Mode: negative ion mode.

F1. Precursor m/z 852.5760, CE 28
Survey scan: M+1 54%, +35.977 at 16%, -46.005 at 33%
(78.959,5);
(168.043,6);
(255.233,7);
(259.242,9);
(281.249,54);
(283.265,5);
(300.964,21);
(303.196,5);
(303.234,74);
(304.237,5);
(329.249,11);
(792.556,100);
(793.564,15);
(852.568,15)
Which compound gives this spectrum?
Head-group and chain ions give phosphatidylcholine: PC 18:1_20:4, C46H82NO8P, [M+HCOO]-. Eluted at 8.5 min.
Fragment ions: 78.959 = O3P-; 168.043 = C4H11NO4P-; 255.233 = C16H31O2-; 281.249 = C18H33O2-; 283.265 = C18H35O2-; 303.196 = C19H27O3-; 303.234 = C20H31O2-; 329.249 = C22H33O2-; 792.556 = C45H79NO8P- (loss of C2H4O2); 793.564 = C45H80NO8P-•; 852.568 = C47H83NO10P- precursor

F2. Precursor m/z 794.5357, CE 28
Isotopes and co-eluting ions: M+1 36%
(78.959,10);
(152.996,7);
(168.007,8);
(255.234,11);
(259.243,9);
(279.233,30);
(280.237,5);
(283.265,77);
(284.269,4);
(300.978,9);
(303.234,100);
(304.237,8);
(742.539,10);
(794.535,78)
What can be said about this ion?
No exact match. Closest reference: PE 38:4 ([M-H]- 766.5392), shifted by +27.9949 (+CO). That gives C44H78NO9P ([M-H]-). The scaffold is a hypothesis. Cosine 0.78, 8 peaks. Eluted at 8.5 min.
Fragment ions: 78.959 = O3P-; 168.007 = C3H7NO5P-; 259.243 = C19H31-; 283.265 = C18H35O2-; 303.234 = C20H31O2-; 794.535 = C44H77NO9P- precursor

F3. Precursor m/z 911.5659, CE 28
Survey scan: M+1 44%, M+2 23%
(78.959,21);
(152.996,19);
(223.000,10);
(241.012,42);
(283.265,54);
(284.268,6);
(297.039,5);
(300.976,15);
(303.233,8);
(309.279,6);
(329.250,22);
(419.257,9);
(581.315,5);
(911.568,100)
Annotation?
phosphatidylinositol; PI 18:0_22:5; C49H85O13P; [M-H]-. Eluted at 8.5 min.
Fragment ions: 78.959 = O3P-; 152.996 = C3H6O5P-; 241.012 = C6H10O8P-; 283.265 = C18H35O2-; 297.039 = C9H14O9P-; 300.976 = C10H6O9P-; 303.233 = C20H31O2-; 309.279 = C20H37O2-; 329.250 = C22H33O2-; 419.257 = C21H40O6P-; 911.568 = C49H84O13P- precursor

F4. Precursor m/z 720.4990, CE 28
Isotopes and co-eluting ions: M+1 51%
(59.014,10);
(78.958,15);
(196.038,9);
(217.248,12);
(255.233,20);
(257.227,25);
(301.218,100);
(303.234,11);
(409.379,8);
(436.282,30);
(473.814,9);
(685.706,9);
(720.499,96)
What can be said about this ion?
Likely formula C41H72NO7P ([M-H]-, ion C41H71NO7P-). Likely class: Glycerophospholipids. Estimated probability 0.96. Eluted at 8.5 min.
Fragment ions: 59.014 = C2H3O2-; 78.958 = O3P-; 196.038 = C5H11NO5P-; 255.233 = C16H31O2-; 257.227 = C19H29-; 301.218 = C20H29O2-; 303.234 = C20H31O2-; 720.499 = C41H71NO7P- precursor

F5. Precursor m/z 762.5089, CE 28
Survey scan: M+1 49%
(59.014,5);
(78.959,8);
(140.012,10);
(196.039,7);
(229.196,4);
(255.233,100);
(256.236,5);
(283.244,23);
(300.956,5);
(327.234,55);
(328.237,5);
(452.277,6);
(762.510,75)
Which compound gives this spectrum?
Level 3: PE 16:0_22:6 | C43H74NO8P | [M-H]-. Eluted at 8.5 min.
Fragment ions: 59.014 = C2H3O2-; 78.959 = O3P-; 140.012 = C2H7NO4P-; 196.039 = C5H11NO5P-; 255.233 = C16H31O2-; 283.244 = C21H31-; 327.234 = C22H31O2-; 452.277 = C21H43NO7P-; 762.510 = C43H73NO8P- precursor

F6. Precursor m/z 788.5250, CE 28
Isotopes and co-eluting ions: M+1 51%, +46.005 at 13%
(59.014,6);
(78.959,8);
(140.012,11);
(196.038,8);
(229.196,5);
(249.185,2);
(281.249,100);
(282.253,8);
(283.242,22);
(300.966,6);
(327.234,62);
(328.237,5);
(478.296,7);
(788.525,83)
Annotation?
Fragments are those of a phosphatidylethanolamine. Mass fits PE 18:1_22:6, C45H76NO8P, as [M-H]-. Eluted at 8.5 min.
Fragment ions: 59.014 = C2H3O2-; 78.959 = O3P-; 140.012 = C2H7NO4P-; 196.038 = C5H11NO5P-; 229.196 = C17H25-; 281.249 = C18H33O2-; 283.242 = C21H31-; 327.234 = C22H31O2-; 788.525 = C45H75NO8P- precursor

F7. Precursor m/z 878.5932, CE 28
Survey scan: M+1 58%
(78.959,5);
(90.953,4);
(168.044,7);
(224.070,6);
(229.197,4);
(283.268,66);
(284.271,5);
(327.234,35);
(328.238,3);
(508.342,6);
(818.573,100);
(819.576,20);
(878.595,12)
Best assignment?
Likely formula C48H84NO8P ([M+HCOO]-, ion C49H85NO10P-). Likely class: Glycerophospholipids. Estimated probability 0.95. Eluted at 8.6 min.
Fragment ions: 78.959 = O3P-; 168.044 = C4H11NO4P-; 224.070 = C7H15NO5P-; 229.197 = C17H25-; 327.234 = C22H31O2-; 508.342 = C25H51NO7P-; 818.573 = C47H81NO8P- (loss of C2H4O2); 878.595 = C49H85NO10P- precursor

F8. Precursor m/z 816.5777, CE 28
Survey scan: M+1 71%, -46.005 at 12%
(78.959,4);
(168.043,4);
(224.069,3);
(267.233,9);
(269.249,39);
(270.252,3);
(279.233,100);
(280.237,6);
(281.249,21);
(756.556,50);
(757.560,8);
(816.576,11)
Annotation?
Level 3: PC 17:0_18:2 | C43H82NO8P | [M+HCOO]-. Eluted at 8.6 min.
Fragment ions: 168.043 = C4H11NO4P-; 267.233 = C17H31O2-; 269.249 = C17H33O2-; 279.233 = C18H31O2-; 281.249 = C18H33O2-; 756.556 = C42H79NO8P- (loss of C2H4O2); 816.576 = C44H83NO10P- precursor

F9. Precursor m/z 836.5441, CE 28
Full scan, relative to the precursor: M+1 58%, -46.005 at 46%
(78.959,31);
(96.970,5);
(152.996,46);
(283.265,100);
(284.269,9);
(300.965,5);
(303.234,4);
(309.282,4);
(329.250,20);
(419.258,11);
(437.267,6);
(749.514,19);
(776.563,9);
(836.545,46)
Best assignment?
[M-H]- of PS 18:0_22:5, C46H80NO10P (rule-based lipid annotation). Eluted at 8.6 min.
Fragment ions: 78.959 = O3P-; 96.970 = H2O4P-; 152.996 = C3H6O5P-; 283.265 = C18H35O2-; 303.234 = C20H31O2-; 329.250 = C22H33O2-; 419.258 = C21H40O6P-; 437.267 = C21H42O7P-; 749.514 = C43H74O8P- (loss of C3H5NO2); 836.545 = C46H79NO10P- precursor

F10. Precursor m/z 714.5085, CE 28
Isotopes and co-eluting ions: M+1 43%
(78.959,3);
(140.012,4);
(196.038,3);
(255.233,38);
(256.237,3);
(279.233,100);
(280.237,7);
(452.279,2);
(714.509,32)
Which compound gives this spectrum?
Level 3: PE 16:0_18:2 | C39H74NO8P | [M-H]-. Eluted at 8.6 min.
Fragment ions: 140.012 = C2H7NO4P-; 255.233 = C16H31O2-; 279.233 = C18H31O2-; 714.509 = C39H73NO8P- precursor

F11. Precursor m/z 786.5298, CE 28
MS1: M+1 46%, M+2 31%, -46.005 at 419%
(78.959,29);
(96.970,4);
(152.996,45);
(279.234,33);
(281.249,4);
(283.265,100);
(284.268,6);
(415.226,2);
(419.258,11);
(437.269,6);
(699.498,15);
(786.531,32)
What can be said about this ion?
Head-group and chain ions give phosphatidylserine: PS 18:0_18:2, C42H78NO10P, [M-H]-. Eluted at 8.6 min.
Fragment ions: 78.959 = O3P-; 152.996 = C3H6O5P-; 279.234 = C18H31O2-; 283.265 = C18H35O2-; 419.258 = C21H40O6P-; 437.269 = C21H42O7P-; 699.498 = C39H72O8P- (loss of C3H5NO2); 786.531 = C42H77NO10P- precursor

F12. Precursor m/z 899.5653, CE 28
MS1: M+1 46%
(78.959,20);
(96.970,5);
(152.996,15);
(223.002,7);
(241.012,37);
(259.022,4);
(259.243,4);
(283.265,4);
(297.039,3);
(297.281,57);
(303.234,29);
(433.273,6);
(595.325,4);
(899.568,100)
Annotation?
Fragments are those of a phosphatidylinositol. Mass fits PI 19:0_20:4, C48H85O13P, as [M-H]-. Eluted at 8.6 min.
Fragment ions: 78.959 = O3P-; 96.970 = H2O4P-; 152.996 = C3H6O5P-; 223.002 = C6H8O7P-; 241.012 = C6H10O8P-; 259.022 = C6H12O9P-; 259.243 = C19H31-; 283.265 = C18H35O2-; 297.039 = C9H14O9P-; 297.281 = C19H37O2-; 303.234 = C20H31O2-; 433.273 = C22H42O6P-; 595.325 = C28H52O11P-; 899.568 = C48H84O13P- precursor

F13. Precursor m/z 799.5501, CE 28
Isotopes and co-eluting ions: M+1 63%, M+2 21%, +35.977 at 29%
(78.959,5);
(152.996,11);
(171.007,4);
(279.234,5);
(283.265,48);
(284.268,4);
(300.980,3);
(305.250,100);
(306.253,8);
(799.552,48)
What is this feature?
Fragments are those of a phosphatidylglycerol (or its isomer BMP). Mass fits PG 18:0_20:3, C44H81O10P, as [M-H]-. Eluted at 8.6 min.
Fragment ions: 78.959 = O3P-; 152.996 = C3H6O5P-; 171.007 = C3H8O6P-; 279.234 = C18H31O2-; 283.265 = C18H35O2-; 305.250 = C20H33O2-; 799.552 = C44H80O10P- precursor

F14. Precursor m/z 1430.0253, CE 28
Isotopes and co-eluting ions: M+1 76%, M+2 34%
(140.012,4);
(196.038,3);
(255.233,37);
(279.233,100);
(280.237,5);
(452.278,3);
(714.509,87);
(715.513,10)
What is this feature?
The ion is C78H147N2O16P2-. Likely class: Glycerophospholipids. Another ion of the same compound would help confirm this. Estimated probability 0.90. Eluted at 8.6 min.
Fragment ions: 255.233 = C16H31O2-; 279.233 = C18H31O2-

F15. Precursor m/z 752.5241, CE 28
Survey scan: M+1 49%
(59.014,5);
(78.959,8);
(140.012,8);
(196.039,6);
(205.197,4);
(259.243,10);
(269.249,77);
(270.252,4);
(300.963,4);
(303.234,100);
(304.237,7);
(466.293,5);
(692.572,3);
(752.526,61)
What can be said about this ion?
[M-H]- of PE 17:0_20:4, C42H76NO8P (rule-based lipid annotation). Eluted at 8.6 min.
Fragment ions: 59.014 = C2H3O2-; 78.959 = O3P-; 140.012 = C2H7NO4P-; 196.039 = C5H11NO5P-; 259.243 = C19H31-; 269.249 = C17H33O2-; 303.234 = C20H31O2-; 466.293 = C22H45NO7P-; 752.526 = C42H75NO8P- precursor

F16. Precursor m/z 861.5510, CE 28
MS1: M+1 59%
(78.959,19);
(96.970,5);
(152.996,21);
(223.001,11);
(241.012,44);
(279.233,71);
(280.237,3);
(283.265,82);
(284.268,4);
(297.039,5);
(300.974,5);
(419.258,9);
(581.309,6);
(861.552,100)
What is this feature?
PI 18:0_18:2, C45H83O13P, [M-H]-; phosphatidylinositol by its class-specific fragments. Eluted at 8.6 min.
Fragment ions: 78.959 = O3P-; 96.970 = H2O4P-; 152.996 = C3H6O5P-; 223.001 = C6H8O7P-; 241.012 = C6H10O8P-; 279.233 = C18H31O2-; 283.265 = C18H35O2-; 297.039 = C9H14O9P-; 581.309 = C27H50O11P-; 861.552 = C45H82O13P- precursor

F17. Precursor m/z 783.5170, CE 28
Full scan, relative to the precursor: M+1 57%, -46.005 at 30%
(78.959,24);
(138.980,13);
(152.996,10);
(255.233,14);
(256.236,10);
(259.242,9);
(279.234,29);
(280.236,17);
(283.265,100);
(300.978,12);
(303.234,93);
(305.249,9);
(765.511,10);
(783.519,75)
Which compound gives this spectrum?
The ion is C41H77NaO10P-. Likely class: Glycerophospholipids. Another ion of the same compound would help confirm this. Estimated probability 0.96. Eluted at 8.6 min.
Fragment ions: 78.959 = O3P-; 138.980 = C2H4O5P-; 255.233 = C16H31O2-; 279.234 = C18H31O2-; 283.265 = C18H35O2-; 303.234 = C20H31O2-; 305.249 = C20H33O2-; 783.519 = C41H77NaO10P- precursor

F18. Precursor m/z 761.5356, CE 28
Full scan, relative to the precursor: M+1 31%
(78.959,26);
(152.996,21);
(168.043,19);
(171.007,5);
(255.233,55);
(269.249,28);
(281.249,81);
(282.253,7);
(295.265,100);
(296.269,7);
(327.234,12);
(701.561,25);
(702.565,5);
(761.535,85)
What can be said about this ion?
phosphatidylglycerol (or its isomer BMP); PG 35:1; C41H79O10P; [M-H]-. Eluted at 8.6 min.
Fragment ions: 78.959 = O3P-; 152.996 = C3H6O5P-; 168.043 = C8H8O4-•; 171.007 = C3H8O6P-; 255.233 = C16H31O2-; 269.249 = C17H33O2-; 281.249 = C18H33O2-; 295.265 = C19H35O2-; 327.234 = C22H31O2-; 761.535 = C41H78O10P- precursor

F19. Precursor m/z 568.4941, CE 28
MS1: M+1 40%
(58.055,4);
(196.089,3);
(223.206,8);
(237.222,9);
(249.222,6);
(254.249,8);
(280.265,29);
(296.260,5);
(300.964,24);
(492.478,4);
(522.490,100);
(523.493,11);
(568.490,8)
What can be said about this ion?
The ion is C34H66NO5-. Likely class: Sphingolipids. Estimated probability 1.00. Eluted at 8.6 min.
Fragment ions: 237.222 = C16H29O-; 249.222 = C17H29O-; 254.249 = C16H32NO-; 280.265 = C18H34NO-; 296.260 = C18H34NO2-; 492.478 = C32H62NO2- (loss of C2H4O3); 522.490 = C33H64NO3- (loss of CH2O2); 568.490 = C34H66NO5- precursor

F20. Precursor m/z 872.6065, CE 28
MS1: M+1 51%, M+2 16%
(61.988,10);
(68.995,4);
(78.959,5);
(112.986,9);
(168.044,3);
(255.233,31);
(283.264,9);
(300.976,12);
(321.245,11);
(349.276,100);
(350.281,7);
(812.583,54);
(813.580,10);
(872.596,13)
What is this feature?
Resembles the [M+HCOO]- spectrum of PC 35:2 (m/z 816.5760); the precursor differs by +C3H4O. So [M+HCOO]- of C46H86NO9P. The formula is firmer than the structure. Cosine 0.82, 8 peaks. Eluted at 8.7 min.
Fragment ions: 168.044 = C4H11NO4P-; 283.264 = C18H35O2-; 349.276 = C22H37O3-; 812.583 = C45H83NO9P- (loss of C2H4O2); 872.596 = C47H87NO11P- precursor

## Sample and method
Organism or sample type: Mus musculus
Instrument: Thermo Q Exactive HF hybrid Orbitrap
Material: liver
Medium: standard chow diet
Title: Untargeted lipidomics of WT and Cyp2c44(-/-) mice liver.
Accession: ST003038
